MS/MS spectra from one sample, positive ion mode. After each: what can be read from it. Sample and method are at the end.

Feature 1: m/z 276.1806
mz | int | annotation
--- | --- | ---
121.1011 | 8 | 
139.1117 | 6 | C9H15O+ loss of C4H11NO4
149.0961 | 18 | C10H13O+ loss of C3H13NO4
167.1066 | 100 | C10H15O2+ loss of C3H11NO3
177.0910 | 8 | C11H13O2+ loss of C2H13NO3
181.1223 | 10 | C11H17O2+ loss of C2H9NO3
195.1015 | 65 | C11H15O3+ loss of C2H11NO2
209.1172 | 5 | C12H17O3+ loss of CH9NO2
213.1121 | 36 | C11H17O4+ loss of C2H9NO
227.1278 | 47 | C12H19O4+ loss of CH7NO
Result: C13H26NO5+; most likely C13H22O5 as [M+NH4]+. No structure assigned. Estimated probability 1.00. tR 7.7 min.
Candidates for C13H22O5 [M+NH4]+, with the chance of each: dimethyl 4-oxoundecanedioate, COC(=O)CCCCCCC(=O)CCC(=O)OC, p=43%; dimethyl 6-oxoundecanedioate, COC(=O)CCCCC(=O)CCCCC(=O)OC, p=9%; dimethyl 5-oxoundecanedioate, COC(=O)CCCCCC(=O)CCCC(=O)OC, p=6%; dimethyl 2-(4-oxobutyl)heptanedioate, COC(=O)CCCCC(CCCC=O)C(=O)OC, p=6%; something else, p=36%

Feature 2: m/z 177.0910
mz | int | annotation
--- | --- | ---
93.0699 | 20 | C7H9+ loss of C4H4O2
107.0855 | 41 | C8H11+ loss of C3H2O2
121.1011 | 17 | 
131.0855 | 37 | C10H11+ loss of CH2O2
133.1012 | 30 | C10H13+ loss of CO2
135.0804 | 32 | C9H11O+ loss of C2H2O
149.0961 | 48 | C10H13O+ loss of CO
159.0804 | 20 | C11H11O+ loss of H2O
159.1168 | 24 | 
177.0910 | 100 | precursor
Result: Ion formula C11H13O2+; adduct and structure open. Estimated probability 1.00. tR 7.7 min.

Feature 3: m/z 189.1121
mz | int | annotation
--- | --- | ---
55.0542 | 10 | C4H7+ loss of C5H10O4
69.0699 | 14 | C5H9+ loss of C4H8O4
83.0855 | 100 | C6H11+ loss of C3H6O4
111.0804 | 55 | C7H11O+ loss of C2H6O3
119.0855 | 6 | 
139.0753 | 24 | C8H11O2+ loss of CH6O2
143.1066 | 11 | C8H15O2+ loss of CH2O2
157.0859 | 19 | C8H13O3+ loss of CH4O
161.0961 | 8 | 
189.1121 | 44 | precursor
Result: Ion formula C9H17O4+; adduct and structure open. Estimated probability 1.00. tR 7.7 min.

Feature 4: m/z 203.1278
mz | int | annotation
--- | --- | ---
55.0542 | 13 | C4H7+ loss of C6H12O4
69.0699 | 13 | C5H9+ loss of C5H10O4
83.0855 | 100 | C6H11+ loss of C4H8O4
93.0698 | 4 | 
111.0804 | 59 | C7H11O+ loss of C3H8O3
139.0753 | 32 | C8H11O2+ loss of C2H8O2
143.1066 | 15 | C8H15O2+ loss of C2H4O2
157.0859 | 20 | C8H13O3+ loss of C2H6O
171.1015 | 7 | C9H15O3+ loss of CH4O
189.1121 | 65 | C9H17O4+ loss of CH2
Result: C10H19O4+; most likely C10H18O4 as [M+H]+. No structure assigned. Estimated probability 0.99. tR 7.8 min.
Candidates for C10H18O4 [M+H]+, with the chance of each: 8-ethoxy-8-oxooctanoic acid, CCOC(=O)CCCCCCC(=O)O, p=18%; Dimethyl suberate, COC(=O)CCCCCCC(=O)OC, p=13%; Sebacic acid, O=C(O)CCCCCCCCC(=O)O, p=9%; COC(=O)CCCCCCCC(=O)O, p=8%; something else, p=52%

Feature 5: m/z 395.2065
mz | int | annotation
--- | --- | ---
123.0804 | 47 | 
202.0777 | 82 | 
215.1067 | 42 | C14H15O2+ loss of C7H16O5
257.1172 | 39 | 
275.1278 | 41 | C16H19O4+ loss of C5H12O3
285.1121 | 42 | 
303.1229 | 39 | 
317.1384 | 45 | C18H21O5+ loss of C3H10O2
345.1700 | 46 | C20H25O5+ loss of CH6O2
395.2049 | 100 | precursor
Result: C21H31O7+; most likely C21H30O7 as [M+H]+. No structure assigned. Estimated probability 0.84. tR 7.8 min.

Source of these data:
MS platform: Orbitrap Exploris 120
Preparation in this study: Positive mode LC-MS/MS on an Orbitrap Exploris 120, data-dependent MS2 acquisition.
Run details: material: algal extract mixed with marine dissolved organic matter; method: positive mode, MS2, Orbitrap Exploris 120
Title: DOM Interlab LCMS Study - Lab 19
Keywords: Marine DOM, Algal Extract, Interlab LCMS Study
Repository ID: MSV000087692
